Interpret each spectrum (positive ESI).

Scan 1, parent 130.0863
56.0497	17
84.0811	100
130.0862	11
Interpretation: Ion C6H12NO2+, likely [M+H]+ of C6H11NO2; structure open. Estimated probability 0.96. Eluted at 2.8 min.
Fragment ions: 56.0497: C3H6N+ loss of C3H6O2; 84.0811: C5H10N+ loss of CH2O2; 130.0862: C6H12NO2+ precursor
Chance of each structure for C6H11NO2 [M+H]+: Pipecolic acid, O=C(O)C1CCCCN1 (0.18); cycloleucine, NC1(C(=O)O)CCCC1 (0.04); N-Methyl-L-proline, CN1CCCC1C(=O)O (0.04); something else (0.74)

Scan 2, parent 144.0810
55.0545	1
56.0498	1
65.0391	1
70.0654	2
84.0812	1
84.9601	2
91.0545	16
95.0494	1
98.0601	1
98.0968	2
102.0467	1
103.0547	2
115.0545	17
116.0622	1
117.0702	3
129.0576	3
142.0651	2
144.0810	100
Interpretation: Ion formula C10H10N+; adduct and structure open. Estimated probability 1.00. Eluted at 2.8 min.
Fragment ions: 55.0545: C4H7+ loss of C6H3N; 56.0498: C3H6N+ loss of C7H4; 65.0391: C5H5+ loss of C5H5N; 91.0545: C7H7+ loss of C3H3N; 103.0547: C8H7+ loss of C2H3N; 115.0545: C9H7+ loss of CH3N; 117.0702: C9H9+ loss of HCN; 129.0576: C9H7N+•; 144.0810: C10H10N+ precursor

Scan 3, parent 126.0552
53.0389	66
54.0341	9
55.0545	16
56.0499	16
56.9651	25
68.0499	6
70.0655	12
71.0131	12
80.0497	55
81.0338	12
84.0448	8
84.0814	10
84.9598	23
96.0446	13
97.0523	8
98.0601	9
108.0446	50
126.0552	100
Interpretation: Ion C6H8NO2+, likely [M+H]+ of C6H7NO2; structure open. Estimated probability 0.74. Eluted at 2.8 min.
Fragment ions: 53.0389: C4H5+ loss of C2H3NO2; 54.0341: C3H4N+ loss of C3H4O2; 55.0545: C4H7+ loss of C2HNO2; 56.0499: C3H6N+ loss of C3H2O2; 68.0499: C4H6N+ loss of C2H2O2; 70.0655: C4H8N+ loss of C2O2; 71.0131: C3H3O2+ loss of C3H5N; 80.0497: C5H6N+ loss of CH2O2; 81.0338: C5H5O+ loss of CH3NO; 84.0448: C4H6NO+ loss of C2H2O; 96.0446: C5H6NO+ loss of CH2O; 98.0601: C5H8NO+ loss of CO; 108.0446: C6H6NO+ loss of H2O; 126.0552: C6H8NO2+ precursor
Chance of each structure for C6H7NO2 [M+H]+: 2-methyl-4H-1,4-oxazepin-5-one, CC1=CNC(=O)C=CO1 (0.05); 5-hydroxy-2-methyl-3H-pyridin-4-one, CC1=NC=C(O)C(=O)C1 (0.04); 5-hydroxy-6-methyl-3H-pyridin-4-one, CC1=C(O)C(=O)CC=N1 (0.03); something else (0.88)

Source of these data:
Instrument: Orbitrap Fusion Lumos
Study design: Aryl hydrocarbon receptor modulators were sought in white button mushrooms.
Preparation in this study: Orbitrap Fusion Lumos LC-MS/MS of authentic standards for comparison with mushroom extract.
Material: 6-methylisoquinoline
Run type: standard
Project: Isolation and Identification of Aryl Hydrocarbon Receptor Modulators in White Button Mushrooms (Agaricus bisporus)
